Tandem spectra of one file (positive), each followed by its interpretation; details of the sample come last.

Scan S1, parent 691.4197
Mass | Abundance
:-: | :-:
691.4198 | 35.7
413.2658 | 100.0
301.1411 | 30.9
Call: Composition C40H60NaO8+; not identified further. RT = 3.4 min.
Peaks: 301.1411 = C16H22NaO4+ | 691.4198 = precursor

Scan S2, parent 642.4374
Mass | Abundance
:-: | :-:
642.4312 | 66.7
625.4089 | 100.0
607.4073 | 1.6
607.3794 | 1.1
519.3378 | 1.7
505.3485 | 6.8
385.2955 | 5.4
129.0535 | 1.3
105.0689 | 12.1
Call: Unknown. RT = 5.0 min

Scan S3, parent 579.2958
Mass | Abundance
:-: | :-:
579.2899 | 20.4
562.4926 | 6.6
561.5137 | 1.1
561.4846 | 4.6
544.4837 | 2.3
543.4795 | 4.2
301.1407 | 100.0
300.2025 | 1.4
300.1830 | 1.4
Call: Composition C32H44NaO8+; not identified further. RT = 4.4 min.
Peaks: 301.1407 = C16H22NaO4+ | 579.2899 = precursor

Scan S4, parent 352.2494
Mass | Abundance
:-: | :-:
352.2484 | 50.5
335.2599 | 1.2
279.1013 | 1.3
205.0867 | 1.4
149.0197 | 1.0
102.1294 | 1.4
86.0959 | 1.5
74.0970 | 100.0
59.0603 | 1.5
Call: Composition C20H34NO4+; not identified further. RT = 11.3 min.
Peaks: 74.0970 = C4H12N+ | 352.2484 = precursor

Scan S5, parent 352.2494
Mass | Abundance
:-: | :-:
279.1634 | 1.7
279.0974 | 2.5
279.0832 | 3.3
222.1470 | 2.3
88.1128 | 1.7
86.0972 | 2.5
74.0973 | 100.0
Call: Composition C20H34NO4+; not identified further. RT = 11.1 min.
Peaks: 74.0973 = C4H12N+

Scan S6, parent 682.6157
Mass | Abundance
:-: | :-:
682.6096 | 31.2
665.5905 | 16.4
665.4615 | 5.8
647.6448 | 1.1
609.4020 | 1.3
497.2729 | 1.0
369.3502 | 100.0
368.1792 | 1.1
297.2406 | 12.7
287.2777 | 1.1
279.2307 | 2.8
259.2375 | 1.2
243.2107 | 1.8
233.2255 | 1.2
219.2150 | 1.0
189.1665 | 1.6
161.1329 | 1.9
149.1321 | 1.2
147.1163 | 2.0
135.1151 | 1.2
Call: [M+NH4]+ of CE 18:2;O, C45H76O3. RT = 9.7 min.
Peaks: 297.2406 = C18H33O3+ | 369.3502 = C27H45+ | 665.5905 = C45H77O3+ (NH3 lost) | 682.6096 = precursor

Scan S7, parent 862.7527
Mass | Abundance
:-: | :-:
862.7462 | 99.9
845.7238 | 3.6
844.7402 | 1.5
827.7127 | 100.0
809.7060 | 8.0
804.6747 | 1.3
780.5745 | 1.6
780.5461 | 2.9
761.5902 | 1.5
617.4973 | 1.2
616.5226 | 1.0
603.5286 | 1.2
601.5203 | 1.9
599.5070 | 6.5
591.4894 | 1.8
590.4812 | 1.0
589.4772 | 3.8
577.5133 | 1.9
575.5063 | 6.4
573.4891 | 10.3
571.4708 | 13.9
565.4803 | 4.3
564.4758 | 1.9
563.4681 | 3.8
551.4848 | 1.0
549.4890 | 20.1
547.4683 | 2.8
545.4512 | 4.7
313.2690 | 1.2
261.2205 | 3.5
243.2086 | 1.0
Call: Likely formula C53H96O7 ([M+NH4]+, ion C53H100NO7+). RT = 9.0 min.
Peaks: 549.4890 = C35H65O4+ | 565.4803 = C35H65O5+ | 573.4891 = C37H65O4+ | 575.5063 = C37H67O4+ | 809.7060 = C53H93O5+ (2 H2O + NH3 lost) | 827.7127 = C53H95O6+ (H2O + NH3 lost) | 862.7462 = precursor

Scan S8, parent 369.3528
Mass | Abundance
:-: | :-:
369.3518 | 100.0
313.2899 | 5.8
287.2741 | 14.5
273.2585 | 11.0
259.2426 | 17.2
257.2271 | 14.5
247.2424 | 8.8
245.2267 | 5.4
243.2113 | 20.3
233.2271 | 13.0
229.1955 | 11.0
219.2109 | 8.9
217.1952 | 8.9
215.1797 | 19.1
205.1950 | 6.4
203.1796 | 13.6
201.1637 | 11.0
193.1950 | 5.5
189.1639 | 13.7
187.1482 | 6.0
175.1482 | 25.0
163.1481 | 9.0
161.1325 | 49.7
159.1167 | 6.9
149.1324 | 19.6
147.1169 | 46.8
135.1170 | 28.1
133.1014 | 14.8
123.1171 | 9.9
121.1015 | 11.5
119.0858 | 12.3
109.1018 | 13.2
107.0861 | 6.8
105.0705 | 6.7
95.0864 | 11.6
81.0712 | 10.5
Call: Composition C27H45+; not identified further. Class: Steroids and steroid derivatives. RT = 10.7 min.
Peaks: 95.0864 = C7H11+ | 105.0705 = C8H9+ | 107.0861 = C8H11+ | 109.1018 = C8H13+ | 119.0858 = C9H11+ | 121.1015 = C9H13+ | 123.1171 = C9H15+ | 133.1014 = C10H13+ | 135.1170 = C10H15+ | 147.1169 = C11H15+ | 149.1324 = C11H17+ | 159.1167 = C12H15+ | 161.1325 = C12H17+ | 163.1481 = C12H19+ | 175.1482 = C13H19+ (C14H26 lost) | 187.1482 = C14H19+ (C13H26 lost) | 189.1639 = C14H21+ (C13H24 lost) | 193.1950 = C14H25+ (C13H20 lost) | 201.1637 = C15H21+ (C12H24 lost) | 203.1796 = C15H23+ (C12H22 lost) | 205.1950 = C15H25+ (C12H20 lost) | 215.1797 = C16H23+ (C11H22 lost) | 217.1952 = C16H25+ (C11H20 lost) | 219.2109 = C16H27+ (C11H18 lost) | 229.1955 = C17H25+ (C10H20 lost) | 233.2271 = C17H29+ (C10H16 lost) | 243.2113 = C18H27+ (C9H18 lost) | 245.2267 = C18H29+ (C9H16 lost) | 247.2424 = C18H31+ (C9H14 lost) | 257.2271 = C19H29+ (C8H16 lost) | 259.2426 = C19H31+ (C8H14 lost) | 273.2585 = C20H33+ (C7H12 lost) | 287.2741 = C21H35+ (C6H10 lost) | 313.2899 = C23H37+ (C4H8 lost) | 369.3518 = precursor

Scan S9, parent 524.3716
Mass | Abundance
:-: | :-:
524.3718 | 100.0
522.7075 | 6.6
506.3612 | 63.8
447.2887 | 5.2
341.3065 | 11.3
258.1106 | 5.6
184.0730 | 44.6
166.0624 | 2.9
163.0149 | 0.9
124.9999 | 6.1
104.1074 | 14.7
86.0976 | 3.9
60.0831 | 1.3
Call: [M+H]+ of LPC 18:0, C26H54NO7P (rule-based lipid annotation). RT = 2.4 min.
Peaks: 104.1074 = C5H14NO+ | 124.9999 = C2H6O4P+ | 166.0624 = C5H13NO3P+ | 184.0730 = C5H15NO4P+ | 258.1106 = C8H21NO6P+ | 341.3065 = C21H41O3+ (C5H14NO4P lost) | 447.2887 = C23H44O6P+ (C3H11NO lost) | 506.3612 = C26H53NO6P+ (H2O lost) | 524.3718 = precursor

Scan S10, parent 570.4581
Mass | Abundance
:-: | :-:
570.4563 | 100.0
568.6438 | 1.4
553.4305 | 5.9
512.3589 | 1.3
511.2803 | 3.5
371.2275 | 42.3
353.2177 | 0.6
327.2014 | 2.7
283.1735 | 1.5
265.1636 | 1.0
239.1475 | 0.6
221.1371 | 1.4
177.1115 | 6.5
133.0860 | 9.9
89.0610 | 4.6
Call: Likely formula C29H60O9 ([M+NH4]+, ion C29H64NO9+). Class: Organooxygen compounds. RT = 1.9 min.
Ranked candidates for C29H60O9 [M+NH4]+: 23% CCCCCCCCCCCC(C)OCCOCCOCCOCCOCCOCCOCCOCCO | 6% CCCCCCCCCCCCCOCCOCCOCCOCCOCCOCCOCCOCCO | 3% CCCCCCC(CCCCCC)OCCOCCOCCOCCOCCOCCOCCOCCO (in silico) | 68% not listed
Peaks: 133.0860 = C6H13O3+ | 177.1115 = C8H17O4+ | 327.2014 = C14H31O8+ | 371.2275 = C16H35O9+ (C13H29N lost) | 553.4305 = C29H61O9+ (NH3 lost) | 570.4563 = precursor

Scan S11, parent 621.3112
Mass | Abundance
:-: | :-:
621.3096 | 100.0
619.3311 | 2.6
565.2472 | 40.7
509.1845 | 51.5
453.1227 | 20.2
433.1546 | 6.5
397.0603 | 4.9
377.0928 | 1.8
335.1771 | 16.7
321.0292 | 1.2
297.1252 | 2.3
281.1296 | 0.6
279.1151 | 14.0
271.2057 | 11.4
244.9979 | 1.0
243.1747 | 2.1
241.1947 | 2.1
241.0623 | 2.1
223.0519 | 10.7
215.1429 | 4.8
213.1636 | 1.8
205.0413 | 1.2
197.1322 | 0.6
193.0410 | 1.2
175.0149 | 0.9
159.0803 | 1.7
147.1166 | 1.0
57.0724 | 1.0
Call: Likely formula C33H50O7P2 ([M+H]+, ion C33H51O7P2+). Class: Benzene and substituted derivatives. RT = 4.7 min.
Ranked candidates for C33H50O7P2 [M+H]+: 30% CC(C)(C)c1ccc(OP2OCC3(CO2)COP(=O)(Oc2ccc(C(C)(C)C)cc2C(C)(C)C)OC3)c(C(C)(C)C)c1 | 4% CC(C)(C)c1ccc(OP2(=O)OCC3(CO2)COP(=O)(c2ccc(C(C)(C)C)cc2C(C)(C)C)OC3)c(C(C)(C)C)c1 (in silico) | 66% not listed
Peaks: 215.1429 = C15H19O+ | 223.0519 = C11H12O3P+ | 241.0623 = C11H14O4P+ | 241.1947 = C18H25+ | 243.1747 = C17H23O+ | 271.2057 = C19H27O+ | 297.1252 = C15H22O4P+ | 397.0603 = C17H19O7P2+ | 433.1546 = C19H31O7P2+ (C14H20 lost) | 453.1227 = C21H27O7P2+ (C12H24 lost) | 509.1845 = C25H35O7P2+ (C8H16 lost) | 565.2472 = C29H43O7P2+ (C4H8 lost) | 621.3096 = precursor

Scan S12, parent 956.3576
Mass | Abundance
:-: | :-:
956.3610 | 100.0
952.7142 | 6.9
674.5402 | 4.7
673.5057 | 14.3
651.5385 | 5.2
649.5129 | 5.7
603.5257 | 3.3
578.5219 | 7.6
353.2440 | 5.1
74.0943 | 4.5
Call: Unassigned. RT = 10.5 min

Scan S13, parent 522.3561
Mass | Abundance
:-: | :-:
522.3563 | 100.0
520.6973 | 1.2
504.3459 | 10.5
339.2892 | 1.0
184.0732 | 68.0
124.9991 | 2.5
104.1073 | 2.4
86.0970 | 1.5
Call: Fragments are those of a lysophosphatidylcholine. Mass fits LPC 18:1, C26H52NO7P, as [M+H]+. Double-bond position and branching are not determined. RT = 1.7 min.
Peaks: 184.0732 = C5H15NO4P+ | 504.3459 = C26H51NO6P+ (H2O lost) | 522.3563 = precursor

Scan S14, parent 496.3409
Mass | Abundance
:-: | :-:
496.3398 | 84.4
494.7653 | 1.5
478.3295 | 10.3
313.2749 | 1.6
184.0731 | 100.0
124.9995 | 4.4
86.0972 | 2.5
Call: Composition C24H51NO7P+; not identified further. Class: Glycerophospholipids. RT = 1.4 min.
Peaks: 124.9995 = C2H6O4P+ | 184.0731 = C5H15NO4P+ | 478.3295 = C24H49NO6P+ (H2O lost) | 496.3398 = precursor

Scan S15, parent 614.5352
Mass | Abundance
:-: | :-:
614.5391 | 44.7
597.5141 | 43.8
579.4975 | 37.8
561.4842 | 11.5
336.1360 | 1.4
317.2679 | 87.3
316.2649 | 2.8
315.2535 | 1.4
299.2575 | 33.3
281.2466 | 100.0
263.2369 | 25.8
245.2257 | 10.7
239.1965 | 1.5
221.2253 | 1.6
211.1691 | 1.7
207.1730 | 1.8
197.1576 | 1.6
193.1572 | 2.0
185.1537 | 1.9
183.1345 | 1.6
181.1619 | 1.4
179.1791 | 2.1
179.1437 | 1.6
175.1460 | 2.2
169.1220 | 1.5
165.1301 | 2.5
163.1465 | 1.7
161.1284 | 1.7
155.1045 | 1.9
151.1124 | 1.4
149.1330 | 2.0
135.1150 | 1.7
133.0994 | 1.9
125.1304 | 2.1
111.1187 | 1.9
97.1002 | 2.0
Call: Likely formula C36H68O6 ([M+NH4]+, ion C36H72NO6+). RT = 3.0 min.
Peaks: 245.2257 = C18H29+ | 263.2369 = C18H31O+ | 281.2466 = C18H33O2+ | 299.2575 = C18H35O3+ | 317.2679 = C18H37O4+ | 561.4842 = C36H65O4+ (2 H2O + NH3 lost) | 579.4975 = C36H67O5+ (H2O + NH3 lost) | 614.5391 = precursor

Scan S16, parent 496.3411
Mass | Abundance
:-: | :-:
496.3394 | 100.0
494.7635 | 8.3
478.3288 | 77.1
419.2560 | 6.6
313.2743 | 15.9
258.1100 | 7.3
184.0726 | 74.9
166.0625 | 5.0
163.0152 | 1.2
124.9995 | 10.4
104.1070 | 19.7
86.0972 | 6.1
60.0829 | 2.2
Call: LPC 16:0, C24H50NO7P, [M+H]+; lysophosphatidylcholine by its class-specific fragments. Branching and the place of the chain on the backbone are not determined. RT = 1.6 min.
Peaks: 86.0972 = C5H12N+ | 104.1070 = C5H14NO+ | 124.9995 = C2H6O4P+ | 166.0625 = C5H13NO3P+ | 184.0726 = C5H15NO4P+ | 258.1100 = C8H21NO6P+ | 313.2743 = C19H37O3+ (C5H14NO4P lost) | 419.2560 = C21H40O6P+ (C3H11NO lost) | 478.3288 = C24H49NO6P+ (H2O lost) | 496.3394 = precursor

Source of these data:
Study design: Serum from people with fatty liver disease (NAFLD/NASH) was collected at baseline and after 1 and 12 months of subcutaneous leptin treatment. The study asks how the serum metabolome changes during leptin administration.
Method: positive mode QTOF
Run type: pooled QC
Dataset: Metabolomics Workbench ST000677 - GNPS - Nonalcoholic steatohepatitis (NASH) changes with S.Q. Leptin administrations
